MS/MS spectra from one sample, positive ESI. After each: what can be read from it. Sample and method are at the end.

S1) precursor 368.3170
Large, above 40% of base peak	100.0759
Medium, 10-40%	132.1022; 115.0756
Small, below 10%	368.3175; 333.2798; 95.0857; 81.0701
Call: Ion C22H42NO3+, likely [M+H]+ of C22H41NO3; structure open. Confidence 0.93. Eluted at 6.7 min.
Annotated peaks: 100.0759 C5H10NO+ | 115.0756 C6H11O2+ | 132.1022 C6H14NO2+ | 368.3175 precursor

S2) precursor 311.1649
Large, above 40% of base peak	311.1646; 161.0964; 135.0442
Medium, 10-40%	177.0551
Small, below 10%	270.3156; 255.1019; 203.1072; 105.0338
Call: C20H22O3, seen as [M+H]+. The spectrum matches Avobenzone, COc1ccc(C(=O)CC(=O)c2ccc(C(C)(C)C)cc2)cc1 (MSI level 2). Isomers are not excluded. Eluted at 6.7 min.
Annotated peaks: 105.0338 C7H5O+ benzoyl | 135.0442 C8H7O2+ methylenedioxybenzyl or methoxybenzoyl | 161.0964 C11H13O+ (loss of C9H10O2) | 177.0551 C10H9O3+ (loss of C10H14) | 203.1072 C13H15O2+ (loss of C7H8O) | 255.1019 C16H15O3+ (loss of C4H8) | 311.1646 precursor

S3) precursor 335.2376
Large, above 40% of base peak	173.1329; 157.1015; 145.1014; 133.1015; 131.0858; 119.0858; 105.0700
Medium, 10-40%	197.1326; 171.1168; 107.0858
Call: Ion formula probably C24H31O+. Confidence 0.59. Eluted at 6.8 min.
Annotated peaks: 105.0700 C8H9+ | 107.0858 C8H11+ | 119.0858 C9H11+ | 131.0858 C10H11+ | 133.1015 C10H13+ | 145.1014 C11H13+ (loss of C13H18O) | 157.1015 C12H13+ (loss of C12H18O) | 171.1168 C13H15+ (loss of C11H16O) | 173.1329 C13H17+ (loss of C11H14O) | 197.1326 C15H17+ (loss of C9H14O)

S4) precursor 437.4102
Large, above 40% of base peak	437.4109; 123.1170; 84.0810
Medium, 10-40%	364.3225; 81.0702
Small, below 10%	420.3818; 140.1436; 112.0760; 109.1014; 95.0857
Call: Ion C27H53N2O2+, likely [M+H]+ of C27H52N2O2; structure open. Confidence 0.87. Eluted at 6.8 min.
Structure candidates for C27H52N2O2 [M+H]+, most likely first: 0.13 CCCCCCCCCCCCCCCCC(=O)C(=O)NC1CC(C)(C)NC(C)(C)C1 (in silico) | 0.07 CCCCCCC(O)CC=CCCCCCCCC(=O)NC1CC(C)(C)NC(C)(C)C1 (in silico) | 0.80 none of these
Annotated peaks: 81.0702 C6H9+ | 84.0810 C5H10N+ | 95.0857 C7H11+ | 112.0760 C6H10NO+ | 123.1170 C9H15+ | 140.1436 C9H18N+ | 364.3225 C23H42NO2+ (loss of C4H11N) | 437.4109 precursor

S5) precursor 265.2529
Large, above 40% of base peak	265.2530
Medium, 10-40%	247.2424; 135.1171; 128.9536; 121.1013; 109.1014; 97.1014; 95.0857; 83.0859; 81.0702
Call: Composition C18H33O+; not identified further. Class: Fatty Acyls. Confidence 1.00. Eluted at 6.8 min.
Annotated peaks: 81.0702 C6H9+ (loss of C12H24O) | 83.0859 C6H11+ (loss of C12H22O) | 95.0857 C7H11+ (loss of C11H22O) | 97.1014 C7H13+ (loss of C11H20O) | 109.1014 C8H13+ (loss of C10H20O) | 121.1013 C9H13+ (loss of C9H20O) | 135.1171 C10H15+ (loss of C8H18O) | 247.2424 C18H31+ (loss of H2O) | 265.2530 precursor

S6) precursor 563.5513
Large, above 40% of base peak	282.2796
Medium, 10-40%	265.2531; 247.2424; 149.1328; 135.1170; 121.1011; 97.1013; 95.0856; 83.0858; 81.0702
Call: Composition C36H71N2O2+; not identified further. Confidence 1.00. Eluted at 6.8 min.
Annotated peaks: 81.0702 C6H9+ | 83.0858 C6H11+ | 95.0856 C7H11+ | 97.1013 C7H13+ | 121.1011 C9H13+ | 135.1170 C10H15+ | 149.1328 C11H17+ | 247.2424 C18H31+ | 265.2531 C18H33O+ | 282.2796 C18H36NO+

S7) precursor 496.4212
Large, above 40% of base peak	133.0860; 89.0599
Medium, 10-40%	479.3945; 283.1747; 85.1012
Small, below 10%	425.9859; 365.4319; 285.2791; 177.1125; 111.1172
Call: Ion C26H58NO7+, likely [M+NH4]+ of C26H54O7; structure open. Class: Organooxygen compounds. Confidence 0.95. Eluted at 6.9 min.
Structure candidates for C26H54O7 [M+NH4]+, most likely first: 0.57 3,6,9,12,15,18-Hexaoxadotriacontan-1-ol, CCCCCCCCCCCCCCOCCOCCOCCOCCOCCOCCO | 0.43 none of these
Annotated peaks: 85.1012 C6H13+ | 111.1172 C8H15+ | 283.1747 C12H27O7+ | 479.3945 C26H55O7+ (loss of NH3)

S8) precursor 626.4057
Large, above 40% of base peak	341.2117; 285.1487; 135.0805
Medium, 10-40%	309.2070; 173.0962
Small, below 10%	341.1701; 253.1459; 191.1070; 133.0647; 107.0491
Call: Ion C37H56NO7+, likely [M+NH4]+ of C37H52O7; structure open. Confidence 0.95. Eluted at 6.9 min.
Annotated peaks: 133.0647 C9H9O+ | 135.0805 C9H11O+ | 173.0962 C12H13O+ | 191.1070 C12H15O2+ | 285.1487 C18H21O3+ | 309.2070 C18H29O4+ | 341.2117 C22H29O3+

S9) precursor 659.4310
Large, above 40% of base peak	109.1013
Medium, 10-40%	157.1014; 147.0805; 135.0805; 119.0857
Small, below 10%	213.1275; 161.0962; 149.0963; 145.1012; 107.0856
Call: [M+H]+, C42H58O6, CC1(O)CC(OC(C)=O)CC(C)(C)C1=C=CC(C)=CC=CC(C)=CC=CC=C(C)C=CC=C(C)C(=O)CC12OC1(C)CC(O)CC2(C)C, Fucoxanthin [level 2] A positional isomer or stereoisomer could give the same spectrum. Eluted at 6.9 min.
Annotated peaks: 107.0856 C8H11+ | 109.1013 C8H13+ | 119.0857 C9H11+ | 135.0805 C9H11O+ | 145.1012 C11H13+ | 147.0805 C10H11O+ | 149.0963 C10H13O+ | 157.1014 C12H13+ | 161.0962 C11H13O+ | 213.1275 C15H17O+

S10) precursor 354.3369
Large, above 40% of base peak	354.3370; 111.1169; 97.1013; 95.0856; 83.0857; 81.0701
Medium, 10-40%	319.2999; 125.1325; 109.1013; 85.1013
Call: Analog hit: a known compound | NCCCCCCCCCCCCCCCC(=O)C1CCCCC1 | [M+H]+ | delta +15.9949 | +O. 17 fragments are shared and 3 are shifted. So [M+H]+ of C22H43NO2. The link is tentative. Eluted at 7.0 min.
Annotated peaks: 81.0701 C6H9+ | 83.0857 C6H11+ | 85.1013 C6H13+ | 95.0856 C7H11+ | 97.1013 C7H13+ | 109.1013 C8H13+ | 111.1169 C8H15+ | 125.1325 C9H17+ | 319.2999 C22H39O+ (loss of H2O + NH3) | 354.3370 precursor

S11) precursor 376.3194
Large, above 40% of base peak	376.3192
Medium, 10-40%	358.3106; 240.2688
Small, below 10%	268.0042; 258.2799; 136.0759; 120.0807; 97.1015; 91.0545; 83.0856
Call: Composition C22H43NNaO2+; not identified further. This ion alone may not settle the call. Confidence 0.94. Eluted at 7.0 min.
Annotated peaks: 83.0856 C6H11+ | 91.0545 C7H7+ | 120.0807 C8H10N+ | 240.2688 C16H34N+ (loss of C6H9NaO2) | 376.3192 precursor

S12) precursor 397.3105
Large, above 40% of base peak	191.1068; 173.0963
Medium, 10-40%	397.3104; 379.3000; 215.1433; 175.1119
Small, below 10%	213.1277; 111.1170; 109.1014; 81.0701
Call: Ion C27H41O2+, likely [M+H]+ of C27H40O2; structure open. Confidence 0.85. Eluted at 7.1 min.
Structure candidates for C27H40O2 [M+H]+, most likely first: 0.13 CC(C)=CCCC(C)C1CCC2C3=C(CCC21C)C1(C)CCC(O)CC1=CC3=O (in silico) | 0.87 none of these
Annotated peaks: 81.0701 C6H9+ | 109.1014 C8H13+ | 111.1170 C8H15+ | 173.0963 C12H13O+ | 175.1119 C12H15O+ | 191.1068 C12H15O2+ | 213.1277 C15H17O+ (loss of C12H24O) | 215.1433 C15H19O+ (loss of C12H22O) | 379.3000 C27H39O+ (loss of H2O) | 397.3104 precursor

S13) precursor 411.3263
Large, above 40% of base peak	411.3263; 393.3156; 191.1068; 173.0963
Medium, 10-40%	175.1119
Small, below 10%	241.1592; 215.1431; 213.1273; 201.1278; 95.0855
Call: Composition C28H43O2+; not identified further. Confidence 1.00. Eluted at 7.2 min.
Annotated peaks: 95.0855 C7H11+ | 173.0963 C12H13O+ | 175.1119 C12H15O+ | 191.1068 C12H15O2+ | 201.1278 C14H17O+ | 213.1273 C15H17O+ (loss of C13H26O) | 215.1431 C15H19O+ (loss of C13H24O) | 241.1592 C17H21O+ (loss of C11H22O) | 393.3156 C28H41O+ (loss of H2O) | 411.3263 precursor

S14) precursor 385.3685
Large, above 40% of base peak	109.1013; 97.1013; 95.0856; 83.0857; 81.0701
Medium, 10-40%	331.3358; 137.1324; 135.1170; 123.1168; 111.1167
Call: Composition C24H49O3+; not identified further. Class: Fatty Acyls. Confidence 1.00. Eluted at 7.3 min.
Annotated peaks: 81.0701 C6H9+ | 83.0857 C6H11+ | 95.0856 C7H11+ | 97.1013 C7H13+ | 109.1013 C8H13+ | 111.1167 C8H15+ | 123.1168 C9H15+ | 135.1170 C10H15+ | 137.1324 C10H17+ | 331.3358 C24H43+ (loss of 3 H2O)

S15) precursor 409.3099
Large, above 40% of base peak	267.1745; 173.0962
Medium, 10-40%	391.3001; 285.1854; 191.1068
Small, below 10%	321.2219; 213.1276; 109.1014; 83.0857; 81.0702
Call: Composition C28H41O2+; not identified further. Confidence 0.99. Eluted at 7.4 min.
Annotated peaks: 81.0702 C6H9+ | 83.0857 C6H11+ | 109.1014 C8H13+ | 173.0962 C12H13O+ | 191.1068 C12H15O2+ | 213.1276 C15H17O+ (loss of C13H24O) | 267.1745 C19H23O+ (loss of C9H18O) | 285.1854 C19H25O2+ (loss of C9H16) | 321.2219 C23H29O+ (loss of C5H12O) | 391.3001 C28H39O+ (loss of H2O)

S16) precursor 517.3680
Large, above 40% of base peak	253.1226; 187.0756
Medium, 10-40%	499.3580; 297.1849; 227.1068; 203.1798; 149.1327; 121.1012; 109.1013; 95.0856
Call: Level 4: C35H49O3+. Eluted at 7.4 min.
Annotated peaks: 95.0856 C7H11+ | 109.1013 C8H13+ | 121.1012 C9H13+ | 149.1327 C11H17+ | 187.0756 C12H11O2+ | 203.1798 C15H23+ | 227.1068 C15H15O2+ | 253.1226 C17H17O2+ | 297.1849 C20H25O2+ | 499.3580 C35H47O2+ (loss of H2O)

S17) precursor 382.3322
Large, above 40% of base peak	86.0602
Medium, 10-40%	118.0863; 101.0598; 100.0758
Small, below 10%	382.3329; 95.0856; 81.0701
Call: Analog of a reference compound (CCCCCCCCCCCCCCCC(=O)NCCCCC(=O)O); mass difference +26.0157, +C2H2. 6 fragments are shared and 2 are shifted. Likely C23H43NO3, observed as [M+H]+. Probably C2H2 more (two carbons and a double bond); the site is not known. Eluted at 7.4 min.
Annotated peaks: 81.0701 C6H9+ | 86.0602 C4H8NO+ | 95.0856 C7H11+ | 100.0758 C5H10NO+ | 101.0598 C5H9O2+ | 118.0863 C5H12NO2+ | 382.3329 precursor

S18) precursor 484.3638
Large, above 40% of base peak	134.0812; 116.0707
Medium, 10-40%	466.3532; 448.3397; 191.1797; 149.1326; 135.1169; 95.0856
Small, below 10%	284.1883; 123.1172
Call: Ion C27H50NO6+, likely [M+H]+ of C27H49NO6; structure open. Confidence 0.82. Eluted at 7.4 min.
Annotated peaks: 95.0856 C7H11+ | 116.0707 C5H10NO2+ | 123.1172 C9H15+ | 134.0812 C5H12NO3+ | 135.1169 C10H15+ | 149.1326 C11H17+ | 191.1797 C14H23+ | 466.3532 C27H48NO5+ (loss of H2O)

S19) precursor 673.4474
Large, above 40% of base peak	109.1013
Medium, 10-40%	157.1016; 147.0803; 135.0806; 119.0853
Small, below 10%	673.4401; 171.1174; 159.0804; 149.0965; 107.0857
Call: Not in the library, but it fragments like Fucoxanthin (CC(=O)OC1CC(C)(C)C(=C=CC(C)=CC=CC(C)=CC=CC=C(C)C=CC=C(C)C(=O)CC23OC2(C)CC(O)CC3(C)C)C(C)(O)C1) offset by +14.0157 = +CH2. (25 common, 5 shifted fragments) That gives C43H60O6 ([M+H]+). Treat the relationship as a lead only. Eluted at 7.5 min.
Annotated peaks: 107.0857 C8H11+ | 109.1013 C8H13+ | 119.0853 C9H11+ | 135.0806 C9H11O+ | 147.0803 C10H11O+ | 149.0965 C10H13O+ | 157.1016 C12H13+ | 159.0804 C11H11O+ | 171.1174 C13H15+ | 673.4401 precursor

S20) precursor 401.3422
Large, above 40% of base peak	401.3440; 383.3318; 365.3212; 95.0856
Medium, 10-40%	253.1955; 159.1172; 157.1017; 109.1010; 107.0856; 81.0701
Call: Composition C27H45O2+; not identified further. Class: Steroids and steroid derivatives. Confidence 1.00. Eluted at 7.5 min.
Annotated peaks: 81.0701 C6H9+ | 95.0856 C7H11+ | 107.0856 C8H11+ | 109.1010 C8H13+ | 157.1017 C12H13+ | 159.1172 C12H15+ | 365.3212 C27H41+ (loss of 2 H2O) | 383.3318 C27H43O+ (loss of H2O) | 401.3440 precursor

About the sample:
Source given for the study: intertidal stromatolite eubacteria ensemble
Instrument: Q Exactive
Preparation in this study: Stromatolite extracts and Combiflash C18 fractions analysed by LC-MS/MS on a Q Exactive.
Sample metadata: setting: intertidal pool
Data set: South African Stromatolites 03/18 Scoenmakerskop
